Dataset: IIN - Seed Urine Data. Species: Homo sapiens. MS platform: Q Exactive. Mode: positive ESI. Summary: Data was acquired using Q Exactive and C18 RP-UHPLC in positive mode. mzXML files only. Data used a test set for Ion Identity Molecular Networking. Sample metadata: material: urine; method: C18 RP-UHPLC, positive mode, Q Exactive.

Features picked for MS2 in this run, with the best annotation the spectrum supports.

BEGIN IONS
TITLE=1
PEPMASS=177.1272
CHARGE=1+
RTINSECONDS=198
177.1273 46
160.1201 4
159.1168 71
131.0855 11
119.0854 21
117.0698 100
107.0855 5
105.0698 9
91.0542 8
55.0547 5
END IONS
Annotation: Ion formula C12H17O+; adduct and structure open.
Annotated peaks: 177.1273 C12H17O+ precursor; 159.1168 C12H15+ loss of H2O; 131.0855 C10H11+ loss of C2H6O; 119.0854 C9H11+ loss of C3H6O; 117.0698 C9H9+ loss of C3H8O; 107.0855 C8H11+ loss of C4H6O; 105.0698 C8H9+ loss of C4H8O; 91.0542 C7H7+ loss of C5H10O; 55.0547 C4H7+

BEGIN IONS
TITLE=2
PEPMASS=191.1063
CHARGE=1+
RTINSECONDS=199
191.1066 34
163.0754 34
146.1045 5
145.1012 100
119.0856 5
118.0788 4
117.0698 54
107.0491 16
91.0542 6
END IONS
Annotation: Ion formula C12H15O2+; adduct and structure open.
Annotated peaks: 191.1066 C12H15O2+ precursor; 163.0754 C10H11O2+ loss of C2H4; 145.1012 C11H13+ loss of CH2O2; 119.0856 C9H11+ loss of C3H4O2; 117.0698 C9H9+ loss of C3H6O2; 107.0491 C7H7O+ loss of C5H8O; 91.0542 C7H7+

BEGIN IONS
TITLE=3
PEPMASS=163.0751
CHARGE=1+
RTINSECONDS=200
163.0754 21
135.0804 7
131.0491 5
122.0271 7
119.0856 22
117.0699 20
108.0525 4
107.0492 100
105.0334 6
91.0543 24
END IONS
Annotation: Ion formula C10H11O2+; adduct and structure open.
Annotated peaks: 163.0754 C10H11O2+ precursor; 135.0804 C9H11O+ loss of CO; 131.0491 C9H7O+ loss of CH4O; 119.0856 C9H11+ loss of CO2; 117.0699 C9H9+ loss of CH2O2; 107.0492 C7H7O+ loss of C3H4O; 105.0334 C7H5O+ loss of C3H6O; 91.0543 C7H7+ loss of C3H4O2

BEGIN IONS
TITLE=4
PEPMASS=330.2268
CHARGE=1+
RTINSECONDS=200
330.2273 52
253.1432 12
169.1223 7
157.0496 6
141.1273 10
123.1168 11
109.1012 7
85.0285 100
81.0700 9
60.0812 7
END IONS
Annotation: [M+H]+ of CAR 10:1;O, C17H31NO5 (rule-based lipid annotation).
Annotated peaks: 330.2273 C17H32NO5+ precursor; 253.1432 C14H21O4+ loss of C3H11NO; 169.1223 C10H17O2+; 157.0496 C7H9O4+; 141.1273 C9H17O+; 123.1168 C9H15+; 109.1012 C8H13+; 85.0285 C4H5O2+; 81.0700 C6H9+; 60.0812 C3H10N+

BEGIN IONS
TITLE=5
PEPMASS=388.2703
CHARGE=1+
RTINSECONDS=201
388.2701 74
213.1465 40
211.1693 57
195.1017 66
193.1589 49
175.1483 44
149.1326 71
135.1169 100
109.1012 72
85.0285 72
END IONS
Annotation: Lipid: CAR 13:1;O2 (C20H37NO6, [M+H]+).
Annotated peaks: 388.2701 C20H38NO6+ precursor; 211.1693 C13H23O2+; 195.1017 C11H15O3+; 193.1589 C13H21O+; 175.1483 C13H19+; 149.1326 C11H17+; 135.1169 C10H15+; 109.1012 C8H13+; 85.0285 C4H5O2+

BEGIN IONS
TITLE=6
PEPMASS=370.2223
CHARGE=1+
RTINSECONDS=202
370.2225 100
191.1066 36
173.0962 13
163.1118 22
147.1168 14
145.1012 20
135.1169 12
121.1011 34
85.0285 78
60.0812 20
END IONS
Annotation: acylcarnitine; CAR 12:3;O2; C19H31NO6; [M+H]+.
Annotated peaks: 370.2225 C19H32NO6+ precursor; 191.1066 C12H15O2+; 173.0962 C12H13O+; 163.1118 C11H15O+; 147.1168 C11H15+; 145.1012 C11H13+; 135.1169 C10H15+; 121.1011 C9H13+; 85.0285 C4H5O2+; 60.0812 C3H10N+

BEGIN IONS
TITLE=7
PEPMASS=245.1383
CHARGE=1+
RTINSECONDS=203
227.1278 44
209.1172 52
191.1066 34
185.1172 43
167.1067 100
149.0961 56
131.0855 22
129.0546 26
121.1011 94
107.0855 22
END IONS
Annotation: Ion formula C12H21O5+; adduct and structure open.
Annotated peaks: 227.1278 C12H19O4+ loss of H2O; 209.1172 C12H17O3+ loss of 2 H2O; 191.1066 C12H15O2+ loss of 3 H2O; 185.1172 C10H17O3+ loss of C2H4O2; 167.1067 C10H15O2+ loss of C2H6O3; 149.0961 C10H13O+ loss of C2H8O4; 131.0855 C10H11+; 129.0546 C6H9O3+; 121.1011 C9H13+; 107.0855 C8H11+

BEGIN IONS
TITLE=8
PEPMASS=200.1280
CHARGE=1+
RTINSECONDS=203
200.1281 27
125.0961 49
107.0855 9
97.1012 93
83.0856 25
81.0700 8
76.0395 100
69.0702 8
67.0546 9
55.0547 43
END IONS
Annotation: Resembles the [M+H-H2O]+ spectrum of 3-hydroxynonanoyl glycine (CCCCCCC(O)CC(=O)NCC(=O)O, m/z 214.1438); the precursor differs by -CH2. Ion formula C10H18NO3+. The link is tentative.
Annotated peaks: 200.1281 C10H18NO3+ precursor; 125.0961 C8H13O+ loss of C2H5NO2; 107.0855 C8H11+ loss of C2H7NO3; 97.1012 C7H13+; 83.0856 C6H11+; 81.0700 C6H9+; 76.0395 C2H6NO2+; 69.0702 C5H9+; 67.0546 C5H7+; 55.0547 C4H7+

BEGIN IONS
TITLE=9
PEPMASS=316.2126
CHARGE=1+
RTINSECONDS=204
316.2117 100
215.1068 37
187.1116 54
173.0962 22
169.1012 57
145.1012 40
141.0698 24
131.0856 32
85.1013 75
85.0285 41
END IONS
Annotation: Lipid: CAR 9:1;O (C16H29NO5, [M+H]+).
Annotated peaks: 316.2117 C16H30NO5+ precursor; 187.1116 C13H15O+; 173.0962 C12H13O+; 169.1012 C13H13+; 145.1012 C11H13+; 141.0698 C11H9+; 131.0856 C10H11+; 85.1013 C6H13+; 85.0285 C4H5O2+

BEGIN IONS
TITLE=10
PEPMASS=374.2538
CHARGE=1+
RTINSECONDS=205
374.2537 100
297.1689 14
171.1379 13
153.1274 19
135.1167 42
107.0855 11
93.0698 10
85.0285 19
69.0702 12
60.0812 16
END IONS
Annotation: Lipid: CAR 12:1;O2 (C19H35NO6, [M+H]+).
Annotated peaks: 374.2537 C19H36NO6+ precursor; 297.1689 C16H25O5+ loss of C3H11NO; 171.1379 C10H19O2+; 153.1274 C10H17O+; 135.1167 C10H15+; 107.0855 C8H11+; 93.0698 C7H9+; 85.0285 C4H5O2+; 69.0702 C5H9+; 60.0812 C3H10N+

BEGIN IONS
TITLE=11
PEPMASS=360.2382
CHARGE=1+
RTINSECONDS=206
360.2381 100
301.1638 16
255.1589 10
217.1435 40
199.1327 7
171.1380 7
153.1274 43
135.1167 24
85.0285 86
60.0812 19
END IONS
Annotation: Lipid: CAR 11:1;O2 (C18H33NO6, [M+H]+).
Annotated peaks: 360.2381 C18H34NO6+ precursor; 301.1638 C15H25O6+ loss of C3H9N; 255.1589 C14H23O4+; 217.1435 C11H21O4+; 199.1327 C11H19O3+; 171.1380 C10H19O2+; 153.1274 C10H17O+; 135.1167 C10H15+; 85.0285 C4H5O2+; 60.0812 C3H10N+

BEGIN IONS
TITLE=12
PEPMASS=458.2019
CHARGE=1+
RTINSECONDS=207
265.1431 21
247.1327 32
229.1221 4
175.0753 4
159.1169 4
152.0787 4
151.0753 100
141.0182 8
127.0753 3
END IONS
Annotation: C21H32NO10+; most likely C21H28O10 as [M+NH4]+. No structure assigned.
Chance of each structure for C21H28O10 [M+NH4]+: gamma-CEHC glucuronide, Cc1c(OC2OC(C(=O)O)C(O)C(O)C2O)cc2c(c1C)OC(C)(CCC(=O)O)CC2, p=0.45; not listed, p=0.55
Annotated peaks: 265.1431 C15H21O4+; 247.1327 C15H19O3+; 175.0753 C11H11O2+; 151.0753 C9H11O2+; 141.0182 C6H5O4+

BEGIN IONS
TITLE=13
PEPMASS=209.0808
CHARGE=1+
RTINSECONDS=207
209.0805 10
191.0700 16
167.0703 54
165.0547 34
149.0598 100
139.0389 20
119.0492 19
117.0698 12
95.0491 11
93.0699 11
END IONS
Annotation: Ion formula C11H13O4+; adduct and structure open.
Annotated peaks: 209.0805 C11H13O4+ precursor; 191.0700 C11H11O3+ loss of H2O; 167.0703 C9H11O3+ loss of C2H2O; 165.0547 C9H9O3+ loss of C2H4O; 149.0598 C9H9O2+ loss of C2H4O2; 139.0389 C7H7O3+ loss of C4H6O; 119.0492 C8H7O+ loss of C3H6O3; 117.0698 C9H9+ loss of C2H4O4; 95.0491 C6H7O+; 93.0699 C7H9+

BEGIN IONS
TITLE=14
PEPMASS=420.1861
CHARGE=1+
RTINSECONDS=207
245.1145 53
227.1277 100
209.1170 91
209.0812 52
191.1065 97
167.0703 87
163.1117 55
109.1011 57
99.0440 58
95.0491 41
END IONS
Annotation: C18H30NO10+; most likely C18H26O10 as [M+NH4]+. No structure assigned.
Annotated peaks: 227.1277 C12H19O4+; 209.1170 C12H17O3+; 209.0812 C11H13O4+; 191.1065 C12H15O2+; 167.0703 C9H11O3+; 163.1117 C11H15O+; 109.1011 C8H13+; 99.0440 C5H7O2+; 95.0491 C6H7O+

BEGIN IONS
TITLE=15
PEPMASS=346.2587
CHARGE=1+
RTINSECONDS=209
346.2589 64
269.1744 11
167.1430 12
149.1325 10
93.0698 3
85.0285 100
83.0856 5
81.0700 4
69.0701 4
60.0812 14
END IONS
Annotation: acylcarnitine; CAR 11:0;O; C18H35NO5; [M+H]+.
Annotated peaks: 346.2589 C18H36NO5+ precursor; 269.1744 C15H25O4+ loss of C3H11NO; 167.1430 C11H19O+; 149.1325 C11H17+; 85.0285 C4H5O2+; 83.0856 C6H11+; 60.0812 C3H10N+

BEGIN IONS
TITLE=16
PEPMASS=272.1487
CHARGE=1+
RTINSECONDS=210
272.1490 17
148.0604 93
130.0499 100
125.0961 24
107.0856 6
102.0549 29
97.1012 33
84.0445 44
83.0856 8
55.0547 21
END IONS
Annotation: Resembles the [M+H-H2O]+ spectrum of 3-hydroxylauroyl glutamic acid (CCCCCCCCCC(O)CC(=O)NC(CCC(=O)O)C(=O)O, m/z 328.2118); the precursor differs by -C4H8. Ion formula C13H22NO5+. Treat the relationship as a lead only.
Annotated peaks: 272.1490 C13H22NO5+ precursor; 148.0604 C5H10NO4+; 130.0499 C5H8NO3+; 125.0961 C8H13O+; 107.0856 C8H11+; 102.0549 C4H8NO2+; 97.1012 C7H13+; 84.0445 C4H6NO+; 83.0856 C6H11+; 55.0547 C4H7+

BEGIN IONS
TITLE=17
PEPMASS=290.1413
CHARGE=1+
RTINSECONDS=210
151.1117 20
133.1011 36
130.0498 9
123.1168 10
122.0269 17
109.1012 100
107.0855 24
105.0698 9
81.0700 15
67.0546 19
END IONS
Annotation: C13H24NO4S+; most likely C13H23NO4S as [M+H]+. No structure assigned.
Annotated peaks: 151.1117 C10H15O+; 133.1011 C10H13+; 130.0498 C5H8NO3+; 123.1168 C9H15+; 122.0269 C3H8NO2S+; 109.1012 C8H13+; 107.0855 C8H11+; 105.0698 C8H9+; 81.0700 C6H9+; 67.0546 C5H7+

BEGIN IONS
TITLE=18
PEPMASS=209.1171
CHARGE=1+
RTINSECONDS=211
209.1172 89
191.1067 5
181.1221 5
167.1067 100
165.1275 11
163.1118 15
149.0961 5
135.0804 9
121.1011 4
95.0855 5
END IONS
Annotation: Ion formula C12H17O3+; adduct and structure open. May be an in-source fragment of 14.
Annotated peaks: 209.1172 C12H17O3+ precursor; 191.1067 C12H15O2+ loss of H2O; 181.1221 C11H17O2+ loss of CO; 167.1067 C10H15O2+ loss of C2H2O; 165.1275 C11H17O+ loss of CO2; 163.1118 C11H15O+ loss of CH2O2; 149.0961 C10H13O+ loss of C2H4O2; 135.0804 C9H11O+ loss of C3H6O2; 121.1011 C9H13+ loss of C3H4O3; 95.0855 C7H11+

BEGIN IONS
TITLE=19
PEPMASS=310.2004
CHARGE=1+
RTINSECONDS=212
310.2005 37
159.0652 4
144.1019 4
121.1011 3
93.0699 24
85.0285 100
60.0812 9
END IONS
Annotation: Level 3: CAR 10:3 | C17H27NO4 | [M+H]+. The chain is known only by its carbons and double bonds.
Annotated peaks: 310.2005 C17H28NO4+ precursor; 93.0699 C7H9+; 85.0285 C4H5O2+; 60.0812 C3H10N+

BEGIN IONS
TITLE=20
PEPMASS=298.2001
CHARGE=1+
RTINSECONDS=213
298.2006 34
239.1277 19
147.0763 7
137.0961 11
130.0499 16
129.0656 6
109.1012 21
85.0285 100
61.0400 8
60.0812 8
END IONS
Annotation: acylcarnitine; CAR 9:2; C16H27NO4; [M+H]+.
Annotated peaks: 298.2006 C16H28NO4+ precursor; 239.1277 C13H19O4+ loss of C3H9N; 137.0961 C9H13O+; 130.0499 C5H8NO3+; 109.1012 C8H13+; 85.0285 C4H5O2+; 60.0812 C3H10N+

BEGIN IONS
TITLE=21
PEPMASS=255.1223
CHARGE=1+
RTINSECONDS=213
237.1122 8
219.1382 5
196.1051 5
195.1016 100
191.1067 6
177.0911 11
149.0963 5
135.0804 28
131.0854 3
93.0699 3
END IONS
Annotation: Ion formula C13H19O5+; adduct and structure open.
Annotated peaks: 237.1122 C13H17O4+ loss of H2O; 195.1016 C11H15O3+ loss of C2H4O2; 191.1067 C12H15O2+ loss of CH2O2 + H2O; 177.0911 C11H13O2+ loss of C2H6O3; 149.0963 C10H13O+; 135.0804 C9H11O+

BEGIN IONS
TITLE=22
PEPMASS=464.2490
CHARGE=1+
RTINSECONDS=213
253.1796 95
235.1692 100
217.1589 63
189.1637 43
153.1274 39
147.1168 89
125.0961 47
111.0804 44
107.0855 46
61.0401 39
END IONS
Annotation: C21H38NO10+; most likely C21H34O10 as [M+NH4]+. No structure assigned.
Annotated peaks: 253.1796 C15H25O3+; 235.1692 C15H23O2+; 217.1589 C15H21O+; 189.1637 C14H21+; 153.1274 C10H17O+; 147.1168 C11H15+; 125.0961 C8H13O+; 111.0804 C7H11O+; 107.0855 C8H11+

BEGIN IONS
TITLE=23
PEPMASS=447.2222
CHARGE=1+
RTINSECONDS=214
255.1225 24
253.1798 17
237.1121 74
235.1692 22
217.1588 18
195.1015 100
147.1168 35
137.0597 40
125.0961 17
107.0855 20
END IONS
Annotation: Ion formula C21H35O10+; adduct and structure open.
Annotated peaks: 255.1225 C13H19O5+; 253.1798 C15H25O3+; 237.1121 C13H17O4+; 235.1692 C15H23O2+; 217.1588 C15H21O+; 195.1015 C11H15O3+; 147.1168 C11H15+; 137.0597 C8H9O2+; 125.0961 C8H13O+; 107.0855 C8H11+

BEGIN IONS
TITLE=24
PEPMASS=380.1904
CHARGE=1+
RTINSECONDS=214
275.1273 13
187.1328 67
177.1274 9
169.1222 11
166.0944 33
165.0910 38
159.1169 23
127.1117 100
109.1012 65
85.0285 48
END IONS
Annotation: C16H30NO9+; most likely C16H26O9 as [M+NH4]+. No structure assigned.
Annotated peaks: 187.1328 C10H19O3+; 177.1274 C12H17O+; 169.1222 C10H17O2+; 165.0910 C10H13O2+; 159.1169 C12H15+; 127.1117 C8H15O+; 109.1012 C8H13+; 85.0285 C4H5O2+

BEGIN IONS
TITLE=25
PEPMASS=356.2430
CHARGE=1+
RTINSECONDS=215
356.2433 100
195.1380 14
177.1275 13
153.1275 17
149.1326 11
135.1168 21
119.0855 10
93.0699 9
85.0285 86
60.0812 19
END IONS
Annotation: Level 3: CAR 12:2;O | C19H33NO5 | [M+H]+. The places of the oxygens and of any double bond are not determined.
Annotated peaks: 356.2433 C19H34NO5+ precursor; 195.1380 C12H19O2+; 177.1275 C12H17O+; 153.1275 C10H17O+; 149.1326 C11H17+; 135.1168 C10H15+; 119.0855 C9H11+; 93.0699 C7H9+; 85.0285 C4H5O2+; 60.0812 C3H10N+

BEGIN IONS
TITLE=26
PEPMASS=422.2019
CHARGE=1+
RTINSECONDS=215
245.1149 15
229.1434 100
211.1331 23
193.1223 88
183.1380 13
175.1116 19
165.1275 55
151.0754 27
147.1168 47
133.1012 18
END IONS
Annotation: C18H32NO10+; most likely C18H28O10 as [M+NH4]+. No structure assigned.
Annotated peaks: 229.1434 C12H21O4+; 211.1331 C12H19O3+; 193.1223 C12H17O2+; 183.1380 C11H19O2+; 175.1116 C12H15O+; 165.1275 C11H17O+; 151.0754 C9H11O2+; 147.1168 C11H15+; 133.1012 C10H13+

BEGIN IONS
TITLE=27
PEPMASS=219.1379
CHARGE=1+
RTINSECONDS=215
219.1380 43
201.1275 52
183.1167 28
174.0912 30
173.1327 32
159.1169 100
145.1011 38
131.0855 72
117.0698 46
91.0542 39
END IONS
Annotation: Ion formula C14H19O2+; adduct and structure open.
Annotated peaks: 219.1380 C14H19O2+ precursor; 201.1275 C14H17O+ loss of H2O; 183.1167 C14H15+ loss of 2 H2O; 173.1327 C13H17+ loss of CH2O2; 159.1169 C12H15+ loss of C2H4O2; 145.1011 C11H13+ loss of C3H6O2; 131.0855 C10H11+ loss of C4H8O2; 117.0698 C9H9+; 91.0542 C7H7+

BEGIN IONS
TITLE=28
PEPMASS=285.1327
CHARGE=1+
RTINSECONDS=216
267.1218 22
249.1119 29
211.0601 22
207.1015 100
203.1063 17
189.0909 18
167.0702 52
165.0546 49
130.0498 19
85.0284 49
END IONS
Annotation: C14H21O6+; most likely C14H20O6 as [M+H]+. No structure assigned.
Chance of each structure for C14H20O6 [M+H]+: Cc1c(CCCC(C)O)oc(CCC(=O)O)c1C(=O)O, p=0.21; not listed, p=0.79
Annotated peaks: 267.1218 C14H19O5+ loss of H2O; 249.1119 C14H17O4+ loss of 2 H2O; 211.0601 C10H11O5+ loss of C4H10O; 207.1015 C12H15O3+ loss of C2H6O3; 203.1063 C13H15O2+ loss of CH6O4; 189.0909 C12H13O2+ loss of C2H8O4; 167.0702 C9H11O3+; 165.0546 C9H9O3+; 85.0284 C4H5O2+

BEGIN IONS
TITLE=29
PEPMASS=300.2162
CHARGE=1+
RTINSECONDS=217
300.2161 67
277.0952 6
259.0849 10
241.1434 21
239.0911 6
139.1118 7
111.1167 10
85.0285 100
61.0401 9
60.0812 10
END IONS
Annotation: Level 3: CAR 9:1 | C16H29NO4 | [M+H]+. Double-bond position and branching are not determined.
Annotated peaks: 300.2161 C16H30NO4+ precursor; 241.1434 C13H21O4+ loss of C3H9N; 139.1118 C9H15O+; 111.1167 C8H15+; 85.0285 C4H5O2+; 60.0812 C3H10N+

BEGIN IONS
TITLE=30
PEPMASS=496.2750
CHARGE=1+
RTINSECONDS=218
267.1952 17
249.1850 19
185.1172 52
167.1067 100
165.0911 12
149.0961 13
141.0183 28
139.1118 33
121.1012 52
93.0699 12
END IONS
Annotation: C22H42NO11+; most likely C22H38O11 as [M+NH4]+. No structure assigned.
Annotated peaks: 267.1952 C16H27O3+; 249.1850 C16H25O2+; 185.1172 C10H17O3+; 167.1067 C10H15O2+; 165.0911 C10H13O2+; 149.0961 C10H13O+; 141.0183 C6H5O4+; 139.1118 C9H15O+; 121.1012 C9H13+; 93.0699 C7H9+

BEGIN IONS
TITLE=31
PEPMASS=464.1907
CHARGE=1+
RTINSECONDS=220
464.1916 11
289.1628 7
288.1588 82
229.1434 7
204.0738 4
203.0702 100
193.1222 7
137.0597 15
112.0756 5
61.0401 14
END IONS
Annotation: C23H30NO9+; most likely C23H29NO9 as [M+H]+. No structure assigned.
Chance of each structure for C23H29NO9 [M+H]+: COc1cc(C=CC=CC(=O)N2CCCCC2)ccc1OC1OC(C(=O)O)C(O)C(O)C1O (in silico), p=0.22; not listed, p=0.78
Annotated peaks: 464.1916 C23H30NO9+ precursor; 288.1588 C17H22NO3+; 229.1434 C12H21O4+; 203.0702 C12H11O3+; 193.1222 C12H17O2+; 137.0597 C8H9O2+; 112.0756 C6H10NO+

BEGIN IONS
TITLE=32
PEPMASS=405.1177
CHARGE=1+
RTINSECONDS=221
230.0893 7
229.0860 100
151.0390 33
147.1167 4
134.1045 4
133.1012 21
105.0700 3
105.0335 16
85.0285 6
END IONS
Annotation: C20H21O9+; most likely C20H20O9 as [M+H]+. No structure assigned.
Chance of each structure for C20H20O9 [M+H]+: COc1ccc(C(=O)c2ccccc2)c(OC2OC(C(=O)O)C(O)C(O)C2O)c1 (in silico), p=0.18; not listed, p=0.82
Annotated peaks: 229.0860 C14H13O3+; 151.0390 C8H7O3+; 133.1012 C10H13+; 105.0335 C7H5O+; 85.0285 C4H5O2+

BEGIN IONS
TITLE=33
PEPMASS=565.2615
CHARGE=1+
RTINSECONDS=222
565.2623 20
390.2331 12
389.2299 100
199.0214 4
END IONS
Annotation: C27H42NaO11+; most likely C27H42O11 as [M+Na]+. No structure assigned. Likely class: Steroids and steroid derivatives.
Chance of each structure for C27H42O11 [M+Na]+: Cortolone-3-glucuronide, CC12CC(OC3OC(C(=O)O)C(O)C(O)C3O)CCC1CCC1C2C(=O)CC2(C)C1CCC2(O)C(O)CO, p=0.21; CC12CCC(O)CC1CCC1C2C(O)CC2(C)C1CCC2(O)C(=O)COC1OC(C(=O)O)C(O)C(O)C1O, p=0.11; CC12CCC(OC3OC(C(=O)O)C(O)C(O)C3O)CC1CCC1C2C(O)CC2(C)C1CCC2(O)C(=O)CO, p=0.08; CC12CC(=O)C(OC3OC(C(=O)O)C(O)C(O)C3O)CC1CCC1C2C(O)CC2(C)C1CCC2(O)CCO, p=0.05; not listed, p=0.55
Annotated peaks: 565.2623 C27H42NaO11+ precursor; 389.2299 C21H34NaO5+; 199.0214 C6H8NaO6+

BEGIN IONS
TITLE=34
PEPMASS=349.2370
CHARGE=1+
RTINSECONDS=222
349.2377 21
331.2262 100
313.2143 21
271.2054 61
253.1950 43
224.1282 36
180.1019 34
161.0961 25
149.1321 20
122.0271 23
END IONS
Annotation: Ion formula C21H33O4+; adduct and structure open. Possibly formed in the source.
Annotated peaks: 349.2377 C21H33O4+ precursor; 331.2262 C21H31O3+ loss of H2O; 271.2054 C19H27O+ loss of C2H6O3; 253.1950 C19H25+ loss of C2H8O4; 161.0961 C11H13O+; 149.1321 C11H17+

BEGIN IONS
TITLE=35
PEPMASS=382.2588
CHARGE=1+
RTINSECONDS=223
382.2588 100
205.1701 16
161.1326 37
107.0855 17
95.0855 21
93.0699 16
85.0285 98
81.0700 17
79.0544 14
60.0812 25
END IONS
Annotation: [M+H]+ of CAR 14:3;O, C21H35NO5 (rule-based lipid annotation).
Annotated peaks: 382.2588 C21H36NO5+ precursor; 161.1326 C12H17+; 107.0855 C8H11+; 95.0855 C7H11+; 93.0699 C7H9+; 85.0285 C4H5O2+; 81.0700 C6H9+; 79.0544 C6H7+; 60.0812 C3H10N+

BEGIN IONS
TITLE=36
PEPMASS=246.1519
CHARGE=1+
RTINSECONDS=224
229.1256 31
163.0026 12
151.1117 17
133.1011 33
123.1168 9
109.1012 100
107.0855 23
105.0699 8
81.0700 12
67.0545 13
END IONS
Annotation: Ion formula C12H24NO2S+; adduct and structure open.
Annotated peaks: 229.1256 C12H21O2S+ loss of NH3; 151.1117 C10H15O+ loss of C2H9NOS; 133.1011 C10H13+; 123.1168 C9H15+; 109.1012 C8H13+; 107.0855 C8H11+; 105.0699 C8H9+; 81.0700 C6H9+; 67.0545 C5H7+

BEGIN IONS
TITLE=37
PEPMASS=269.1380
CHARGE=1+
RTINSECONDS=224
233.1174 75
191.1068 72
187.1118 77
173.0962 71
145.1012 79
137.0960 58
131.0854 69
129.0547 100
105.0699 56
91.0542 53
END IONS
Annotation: Ion formula C14H21O5+; adduct and structure open.
Annotated peaks: 233.1174 C14H17O3+ loss of 2 H2O; 191.1068 C12H15O2+ loss of C2H6O3; 187.1118 C13H15O+ loss of CH6O4; 173.0962 C12H13O+ loss of C2H8O4; 145.1012 C11H13+; 137.0960 C9H13O+; 131.0854 C10H11+; 129.0547 C6H9O3+; 105.0699 C8H9+; 91.0542 C7H7+

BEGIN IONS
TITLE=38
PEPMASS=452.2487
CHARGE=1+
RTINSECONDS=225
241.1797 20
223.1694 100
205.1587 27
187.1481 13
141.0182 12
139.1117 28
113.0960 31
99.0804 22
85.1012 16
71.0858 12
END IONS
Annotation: C20H38NO10+; most likely C20H34O10 as [M+NH4]+. No structure assigned.
Annotated peaks: 241.1797 C14H25O3+; 223.1694 C14H23O2+; 205.1587 C14H21O+; 187.1481 C14H19+; 141.0182 C6H5O4+; 139.1117 C9H15O+; 113.0960 C7H13O+; 99.0804 C6H11O+; 85.1012 C6H13+; 71.0858 C5H11+
